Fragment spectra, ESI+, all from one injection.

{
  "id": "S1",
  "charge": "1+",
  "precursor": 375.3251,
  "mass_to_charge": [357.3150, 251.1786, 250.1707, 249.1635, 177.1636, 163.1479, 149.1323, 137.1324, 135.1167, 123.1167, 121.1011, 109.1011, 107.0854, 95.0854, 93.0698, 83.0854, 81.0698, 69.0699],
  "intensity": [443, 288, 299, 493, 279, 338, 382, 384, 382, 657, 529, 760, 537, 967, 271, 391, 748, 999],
  "ion": ["C25H41O+", "", "", "", "C13H21+", "C12H19+", "C11H17+", "C10H17+", "C10H15+", "C9H15+", "", "C8H13+", "C8H11+", "C7H11+", "C7H9+", "C6H11+", "C6H9+", "C5H9+"]
}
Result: Composition C25H43O2+; not identified further. Class: Prenol lipids. It comes off at 517 s.

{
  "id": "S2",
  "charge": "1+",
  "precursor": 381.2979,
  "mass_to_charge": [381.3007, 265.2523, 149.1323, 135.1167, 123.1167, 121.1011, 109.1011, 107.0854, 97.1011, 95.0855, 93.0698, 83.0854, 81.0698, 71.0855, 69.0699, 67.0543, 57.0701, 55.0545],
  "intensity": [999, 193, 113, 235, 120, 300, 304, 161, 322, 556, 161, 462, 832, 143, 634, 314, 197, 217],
  "ion": ["C23H41O4+ (precursor)", "C18H33O+", "C11H17+", "C10H15+", "C9H15+", "", "C8H13+", "C8H11+", "C7H13+", "C7H11+", "C7H9+", "C6H11+", "C6H9+", "C5H11+", "C5H9+", "C5H7+", "C4H9+", "C4H7+"]
}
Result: Composition C23H41O4+; not identified further. It comes off at 520 s.

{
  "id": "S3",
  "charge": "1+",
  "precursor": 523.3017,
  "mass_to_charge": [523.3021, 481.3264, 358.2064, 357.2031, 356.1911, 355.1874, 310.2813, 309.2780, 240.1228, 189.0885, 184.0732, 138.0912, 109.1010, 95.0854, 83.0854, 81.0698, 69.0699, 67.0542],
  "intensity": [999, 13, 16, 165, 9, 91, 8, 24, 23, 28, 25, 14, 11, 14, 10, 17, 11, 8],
  "ion": ["C30H44NaO6+ (precursor)", "", "", "C20H30NaO4+", "", "C20H28NaO4+", "", "C20H37O2+", "", "C10H14NaO2+", "C9H12O4+•", "", "C8H13+", "C7H11+", "C6H11+", "C6H9+", "C5H9+", "C5H7+"]
}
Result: C30H44NaO6+; most likely C30H44O6 as [M+Na]+. No structure assigned. It comes off at 524 s.

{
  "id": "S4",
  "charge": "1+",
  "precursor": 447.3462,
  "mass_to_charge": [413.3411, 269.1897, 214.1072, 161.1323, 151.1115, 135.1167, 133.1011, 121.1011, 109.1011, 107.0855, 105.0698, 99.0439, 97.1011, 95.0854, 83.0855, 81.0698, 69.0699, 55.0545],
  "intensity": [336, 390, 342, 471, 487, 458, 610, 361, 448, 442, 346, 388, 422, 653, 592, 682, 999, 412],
  "ion": ["", "", "", "C12H17+", "C10H15O+", "C10H15+", "C10H13+", "", "C8H13+", "C8H11+", "C8H9+", "C5H7O2+", "C7H13+", "C7H11+", "C6H11+", "C6H9+", "C5H9+", "C4H7+"]
}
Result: Best ion formula, uncertain: C28H47O4+. Another ion of the same compound would help confirm this. It comes off at 532 s.

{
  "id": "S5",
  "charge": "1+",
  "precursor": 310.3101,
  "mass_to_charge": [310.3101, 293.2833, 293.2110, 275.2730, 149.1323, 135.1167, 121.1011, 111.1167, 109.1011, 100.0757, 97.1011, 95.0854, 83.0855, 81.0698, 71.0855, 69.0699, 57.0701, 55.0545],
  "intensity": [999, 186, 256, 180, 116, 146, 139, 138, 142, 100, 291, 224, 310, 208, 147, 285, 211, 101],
  "ion": ["C20H40NO+ (precursor)", "C20H37O+", "", "C20H35+", "C11H17+", "C10H15+", "", "C8H15+", "C8H13+", "C5H10NO+", "C7H13+", "C7H11+", "C6H11+", "C6H9+", "C5H11+", "C5H9+", "C4H9+", "C4H7+"]
}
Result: Level 3: related to FA 18:1 amide, with +C2H4 (+28.0313 Da). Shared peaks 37, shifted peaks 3. Formula C20H39NO, [M+H]+. Reads as C2H4 more (chain two carbons longer, or two methyls). It comes off at 539 s.

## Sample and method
Species: Alternaria
Mass spectrometer: Q Exactive
This injection: extract: ethyl acetate; material: fungal culture extract; method: C18 reverse phase, positive ESI, Q Exactive; time: 3 weeks
Title: Chemical and Genetic Fungal Diversity
Tags: LCMS, ALTERNARIA
